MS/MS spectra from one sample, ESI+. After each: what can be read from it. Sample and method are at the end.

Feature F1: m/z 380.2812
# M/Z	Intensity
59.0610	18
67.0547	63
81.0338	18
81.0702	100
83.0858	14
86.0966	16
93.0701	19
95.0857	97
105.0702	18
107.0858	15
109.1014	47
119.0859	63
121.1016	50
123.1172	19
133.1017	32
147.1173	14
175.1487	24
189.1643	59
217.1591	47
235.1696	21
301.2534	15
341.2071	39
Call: Likely formula C22H34O4 ([M+NH4]+, ion C22H38NO4+). (p = 0.92).
Annotated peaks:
301.2534 C21H33O+ (loss of CH5NO3)
235.1696 C15H23O2+ (loss of C7H15NO2)
217.1591 C15H21O+ (loss of C7H17NO3)
189.1643 C14H21+ (loss of C8H17NO4)
175.1487 C13H19+
147.1173 C11H15+
133.1017 C10H13+
123.1172 C9H15+
121.1016 C9H13+
119.0859 C9H11+
109.1014 C8H13+
107.0858 C8H11+
105.0702 C8H9+
95.0857 C7H11+
93.0701 C7H9+
83.0858 C6H11+
81.0702 C6H9+
81.0338 C5H5O+
67.0547 C5H7+

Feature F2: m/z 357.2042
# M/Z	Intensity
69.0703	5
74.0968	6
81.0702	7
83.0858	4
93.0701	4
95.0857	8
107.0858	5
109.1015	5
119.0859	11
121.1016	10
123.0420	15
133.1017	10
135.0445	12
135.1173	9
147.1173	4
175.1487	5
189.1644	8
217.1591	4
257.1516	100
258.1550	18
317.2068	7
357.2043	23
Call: Likely formula C20H30O4 ([M+Na]+, ion C20H30NaO4+). (p = 0.97).
Ranked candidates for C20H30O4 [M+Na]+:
CC=C(C)C(=O)OC1C=C(C(=O)O)CCC=C(C)CCCC1(C)C: 23%
Lapidine, CC=C(C)C(=O)OC1CC(C)=CC(=O)C2(C)CCC(O)(C(C)C)C12: 8%
not listed: 69%
Annotated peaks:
357.2043 C20H30NaO4+ (precursor)
257.1516 C15H22NaO2+ (loss of C5H8O2)
217.1591 C15H21O+ (loss of C5H9NaO3)
189.1644 C14H21+ (loss of C6H9NaO4)
175.1487 C13H19+ (loss of C7H11NaO4)
147.1173 C11H15+
135.1173 C10H15+
135.0445 C8H7O2+
133.1017 C10H13+
123.0420 C5H8NaO2+
121.1016 C9H13+
119.0859 C9H11+
109.1015 C8H13+
107.0858 C8H11+
95.0857 C7H11+
83.0858 C6H11+
81.0702 C6H9+
69.0703 C5H9+

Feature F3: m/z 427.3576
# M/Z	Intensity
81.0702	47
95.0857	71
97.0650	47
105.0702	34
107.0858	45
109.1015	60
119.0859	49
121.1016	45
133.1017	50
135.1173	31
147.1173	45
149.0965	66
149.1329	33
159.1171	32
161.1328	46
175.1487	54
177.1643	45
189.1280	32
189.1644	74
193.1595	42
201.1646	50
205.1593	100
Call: Ion formula C29H47O2+; adduct and structure open. Class: Prenol lipids. (p = 1.00).
Annotated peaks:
205.1593 C14H21O+
201.1646 C15H21+
193.1595 C13H21O+
189.1644 C14H21+
189.1280 C13H17O+
177.1643 C13H21+
175.1487 C13H19+
161.1328 C12H17+
159.1171 C12H15+
149.1329 C11H17+
149.0965 C10H13O+
147.1173 C11H15+
135.1173 C10H15+
133.1017 C10H13+
121.1016 C9H13+
119.0859 C9H11+
109.1015 C8H13+
107.0858 C8H11+
105.0702 C8H9+
97.0650 C6H9O+
95.0857 C7H11+
81.0702 C6H9+

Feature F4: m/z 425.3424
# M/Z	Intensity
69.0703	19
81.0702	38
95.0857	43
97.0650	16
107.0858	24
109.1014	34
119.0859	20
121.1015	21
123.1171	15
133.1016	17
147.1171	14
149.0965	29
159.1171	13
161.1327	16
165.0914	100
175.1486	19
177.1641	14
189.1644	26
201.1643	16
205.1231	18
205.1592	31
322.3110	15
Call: Likely formula C29H44O2 ([M+H]+, ion C29H45O2+). Class: Prenol lipids. (p = 0.84).
Ranked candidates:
alpha-Tocotrienol, CC(C)=CCCC(C)=CCCC(C)=CCCC1(C)CCc2c(C)c(O)c(C)c(C)c2O1 as [M+H]+: 50%
C=C(CCC=C(C)CCC=C(C)CCC=C(C)C)CCc1c(C)c(O)c(C)c(C)c1O as [M+H]+: 7%
CC(C)=CCCC(C)=CCCC(C)=CCCC(C)(O)CCc1c(C)c(O)c(C)c(C)c1O as [M+H-H2O]+: 5%
C=CC(=C(C)CCC=C(C)CCCC(C)C)C1(C)CCc2c(C)c(O)c(C)c(C)c2O1 as [M+H]+: 4%
CC(C)=CCCC(C)=CCCC(C)=CCCC(C)(O)CCc1c(C)c(C)c(O)c(O)c1C as [M+H-H2O]+: 4%
not listed: 30%
Annotated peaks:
205.1592 C14H21O+
205.1231 C13H17O2+
201.1643 C15H21+
189.1644 C14H21+
177.1641 C13H21+
175.1486 C13H19+
165.0914 C10H13O2+
161.1327 C12H17+
159.1171 C12H15+
149.0965 C10H13O+
147.1171 C11H15+
133.1016 C10H13+
123.1171 C9H15+
121.1015 C9H13+
119.0859 C9H11+
109.1014 C8H13+
107.0858 C8H11+
97.0650 C6H9O+
95.0857 C7H11+
81.0702 C6H9+
69.0703 C5H9+

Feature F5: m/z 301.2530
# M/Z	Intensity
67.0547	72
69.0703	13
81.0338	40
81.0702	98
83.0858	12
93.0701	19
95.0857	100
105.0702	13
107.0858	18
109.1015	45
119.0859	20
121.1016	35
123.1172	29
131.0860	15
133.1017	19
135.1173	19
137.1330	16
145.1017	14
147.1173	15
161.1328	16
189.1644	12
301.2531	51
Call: Ion formula C21H33O+; adduct and structure open. (p = 0.99).
Annotated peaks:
301.2531 C21H33O+ (precursor)
189.1644 C14H21+ (loss of C7H12O)
161.1328 C12H17+ (loss of C9H16O)
147.1173 C11H15+ (loss of C10H18O)
145.1017 C11H13+ (loss of C10H20O)
137.1330 C10H17+ (loss of C11H16O)
135.1173 C10H15+ (loss of C11H18O)
133.1017 C10H13+ (loss of C11H20O)
131.0860 C10H11+ (loss of C11H22O)
123.1172 C9H15+ (loss of C12H18O)
121.1016 C9H13+ (loss of C12H20O)
119.0859 C9H11+ (loss of C12H22O)
109.1015 C8H13+ (loss of C13H20O)
107.0858 C8H11+ (loss of C13H22O)
105.0702 C8H9+ (loss of C13H24O)
95.0857 C7H11+
93.0701 C7H9+
83.0858 C6H11+
81.0702 C6H9+
81.0338 C5H5O+
69.0703 C5H9+
67.0547 C5H7+

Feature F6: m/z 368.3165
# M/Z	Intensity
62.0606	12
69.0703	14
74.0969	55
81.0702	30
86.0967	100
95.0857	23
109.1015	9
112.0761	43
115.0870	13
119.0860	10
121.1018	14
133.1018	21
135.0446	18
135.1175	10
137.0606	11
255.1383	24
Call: Likely formula C22H41NO3 ([M+H]+, ion C22H42NO3+). (p = 0.78).
Annotated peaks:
137.0606 C8H9O2+
135.1175 C10H15+
135.0446 C8H7O2+
133.1018 C10H13+
121.1018 C9H13+
119.0860 C9H11+
112.0761 C6H10NO+
109.1015 C8H13+
95.0857 C7H11+
86.0967 C5H12N+
81.0702 C6H9+
74.0969 C4H12N+
69.0703 C5H9+
62.0606 C2H8NO+

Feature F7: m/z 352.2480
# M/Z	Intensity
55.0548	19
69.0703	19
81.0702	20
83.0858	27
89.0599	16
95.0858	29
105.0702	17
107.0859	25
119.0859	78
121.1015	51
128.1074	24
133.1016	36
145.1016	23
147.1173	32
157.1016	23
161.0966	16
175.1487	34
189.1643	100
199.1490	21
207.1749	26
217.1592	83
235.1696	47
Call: Ion formula C20H34NO4+; adduct and structure open. Class: Prenol lipids. (p = 1.00).
Annotated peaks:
235.1696 C15H23O2+ (loss of C5H11NO2)
217.1592 C15H21O+ (loss of C5H13NO3)
207.1749 C14H23O+ (loss of C6H11NO3)
189.1643 C14H21+ (loss of C6H13NO4)
175.1487 C13H19+ (loss of C7H15NO4)
161.0966 C11H13O+ (loss of C9H21NO3)
157.1016 C12H13+ (loss of C8H21NO4)
147.1173 C11H15+
145.1016 C11H13+
133.1016 C10H13+
121.1015 C9H13+
119.0859 C9H11+
107.0859 C8H11+
105.0702 C8H9+
95.0858 C7H11+
83.0858 C6H11+
81.0702 C6H9+
69.0703 C5H9+
55.0548 C4H7+

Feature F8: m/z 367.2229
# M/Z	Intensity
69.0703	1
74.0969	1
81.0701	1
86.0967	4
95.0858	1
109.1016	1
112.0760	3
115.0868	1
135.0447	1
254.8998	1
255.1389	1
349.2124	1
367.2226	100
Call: Formula only (level 4): ion C19H31N2O5+; adduct uncertain.
Annotated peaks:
367.2226 C19H31N2O5+ (precursor)
349.2124 C19H29N2O4+ (loss of H2O)
255.1389 C17H19O2+ (loss of C2H12N2O3)
135.0447 C8H7O2+
115.0868 C5H11N2O+
112.0760 C6H10NO+
109.1016 C8H13+
95.0858 C7H11+
86.0967 C5H12N+
81.0701 C6H9+
74.0969 C4H12N+
69.0703 C5H9+

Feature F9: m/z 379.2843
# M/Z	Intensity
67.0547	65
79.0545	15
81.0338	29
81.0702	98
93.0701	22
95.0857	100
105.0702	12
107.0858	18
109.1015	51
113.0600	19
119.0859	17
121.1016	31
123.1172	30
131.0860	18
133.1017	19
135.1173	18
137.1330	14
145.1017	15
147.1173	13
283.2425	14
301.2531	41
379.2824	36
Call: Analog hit: Methyl Deoxycholate | COC(=O)CCC(C)C1CCC2C3CCC4CC(O)CCC4(C)C3CC(O)C12C | [M+H]+ | delta -28.0313 | -C2H4. That gives C23H38O4 ([M+H]+). The scaffold is a hypothesis.
Annotated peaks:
379.2824 C23H39O4+ (precursor)
147.1173 C11H15+
145.1017 C11H13+
135.1173 C10H15+
133.1017 C10H13+
131.0860 C10H11+
123.1172 C9H15+
121.1016 C9H13+
119.0859 C9H11+
109.1015 C8H13+
107.0858 C8H11+
105.0702 C8H9+
95.0857 C7H11+
93.0701 C7H9+
81.0702 C6H9+
81.0338 C5H5O+
79.0545 C6H7+
67.0547 C5H7+

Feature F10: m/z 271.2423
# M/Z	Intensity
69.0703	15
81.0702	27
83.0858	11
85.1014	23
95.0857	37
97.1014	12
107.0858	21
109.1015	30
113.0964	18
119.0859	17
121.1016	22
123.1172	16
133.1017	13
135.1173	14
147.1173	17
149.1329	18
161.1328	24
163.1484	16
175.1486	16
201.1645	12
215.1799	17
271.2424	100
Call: Ion formula C20H31+; adduct and structure open. (p = 1.00).
Annotated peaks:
271.2424 C20H31+ (precursor)
215.1799 C16H23+ (loss of C4H8)
201.1645 C15H21+ (loss of C5H10)
175.1486 C13H19+ (loss of C7H12)
163.1484 C12H19+ (loss of C8H12)
161.1328 C12H17+ (loss of C8H14)
149.1329 C11H17+ (loss of C9H14)
147.1173 C11H15+ (loss of C9H16)
135.1173 C10H15+ (loss of C10H16)
133.1017 C10H13+ (loss of C10H18)
123.1172 C9H15+ (loss of C11H16)
121.1016 C9H13+ (loss of C11H18)
119.0859 C9H11+ (loss of C11H20)
109.1015 C8H13+ (loss of C12H18)
107.0858 C8H11+ (loss of C12H20)
97.1014 C7H13+ (loss of C13H18)
95.0857 C7H11+ (loss of C13H20)
85.1014 C6H13+ (loss of C14H18)
83.0858 C6H11+ (loss of C14H20)
81.0702 C6H9+ (loss of C14H22)
69.0703 C5H9+

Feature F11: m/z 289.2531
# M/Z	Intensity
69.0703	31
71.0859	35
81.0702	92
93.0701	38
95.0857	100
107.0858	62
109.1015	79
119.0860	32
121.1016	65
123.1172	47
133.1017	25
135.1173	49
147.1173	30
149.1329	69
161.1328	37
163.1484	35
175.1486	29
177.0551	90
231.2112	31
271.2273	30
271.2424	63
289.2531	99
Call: Ion formula C20H33O+; adduct and structure open. (p = 1.00).
Annotated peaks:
289.2531 C20H33O+ (precursor)
271.2424 C20H31+ (loss of H2O)
231.2112 C17H27+ (loss of C3H6O)
175.1486 C13H19+ (loss of C7H14O)
163.1484 C12H19+ (loss of C8H14O)
161.1328 C12H17+ (loss of C8H16O)
149.1329 C11H17+ (loss of C9H16O)
147.1173 C11H15+ (loss of C9H18O)
135.1173 C10H15+ (loss of C10H18O)
133.1017 C10H13+ (loss of C10H20O)
123.1172 C9H15+ (loss of C11H18O)
121.1016 C9H13+ (loss of C11H20O)
119.0860 C9H11+ (loss of C11H22O)
109.1015 C8H13+ (loss of C12H20O)
107.0858 C8H11+ (loss of C12H22O)
95.0857 C7H11+ (loss of C13H22O)
93.0701 C7H9+ (loss of C13H24O)
81.0702 C6H9+
71.0859 C5H11+
69.0703 C5H9+

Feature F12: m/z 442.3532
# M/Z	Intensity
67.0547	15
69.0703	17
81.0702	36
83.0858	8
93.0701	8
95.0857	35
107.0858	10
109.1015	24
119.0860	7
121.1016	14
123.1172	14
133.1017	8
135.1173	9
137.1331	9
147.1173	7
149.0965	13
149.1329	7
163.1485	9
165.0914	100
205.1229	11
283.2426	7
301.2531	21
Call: Precursor ion composition C25H48NO5+; no structure assigned.
Annotated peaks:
205.1229 C13H17O2+
165.0914 C10H13O2+
163.1485 C12H19+
149.1329 C11H17+
149.0965 C10H13O+
147.1173 C11H15+
137.1331 C10H17+
135.1173 C10H15+
133.1017 C10H13+
123.1172 C9H15+
121.1016 C9H13+
119.0860 C9H11+
109.1015 C8H13+
107.0858 C8H11+
95.0857 C7H11+
93.0701 C7H9+
83.0858 C6H11+
81.0702 C6H9+
69.0703 C5H9+
67.0547 C5H7+
